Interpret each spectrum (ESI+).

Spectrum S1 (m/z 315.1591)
(105.0327 2234) [C7H5O+], (107.0475 2484), (115.0543 1420) [C9H7+], (128.0616 1080) [C10H8+•], (131.0505 1143), (199.0781 1388), (211.0756 10000) [C14H11O2+ (C5H12O2 lost)], (225.0910 2213) [C15H13O2+ (C4H10O2 lost)], (237.0904 1863) [C16H13O2+ (C3H10O2 lost)], (279.1344 2140).
Likely formula C19H22O4 ([M+H]+, ion C19H23O4+). Confidence 0.90. Observed at 3.1 min.
Structure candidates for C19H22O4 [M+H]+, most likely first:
- Oc1ccc2cc1Oc1ccc(cc1)CCC(O)CC(O)CC2: 16%
- Oc1ccc2cc1-c1cc(ccc1O)CCC(O)CC(O)CC2: 3%
- none of these: 81%

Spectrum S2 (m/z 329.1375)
(152.0614 3457) [C12H8+•], (153.0672 3474), (165.0698 9541) [C13H9+ (C6H12O5 lost)], (181.0641 3374) [C13H9O+ (C6H12O4 lost)], (189.0704 3323), (190.0746 3357), (194.0711 3406), (211.0747 10000) [C14H11O2+ (C5H10O3 lost)], (219.0811 5898) [C16H11O+ (C3H10O4 lost)], (237.0883 3865).
Ion formula C19H21O5+; adduct and structure open. Confidence 0.94. Observed at 3.4 min.

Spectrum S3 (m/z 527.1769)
(125.0620 1198), (140.0457 1088) [C7H8O3+•], (149.0952 893) [C10H13O+], (153.0555 2625) [C8H9O3+], (154.0657 1034), (161.0954 885) [C11H13O+], (181.0491 10000) [C9H9O4+], (182.0518 1229), (185.0803 1410) [C9H13O4+], (525.2609 1159).
Ion formula C24H31O13+; adduct and structure open. Confidence 0.90. Observed at 3.6 min.

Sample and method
Study organism: Homo sapiens
Instrument: maXis
Study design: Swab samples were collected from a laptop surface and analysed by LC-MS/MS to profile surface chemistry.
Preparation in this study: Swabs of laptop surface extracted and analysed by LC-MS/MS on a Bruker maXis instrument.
Setting: laptop surface
Material: laptop surface swab
Title: laptop v3
Repository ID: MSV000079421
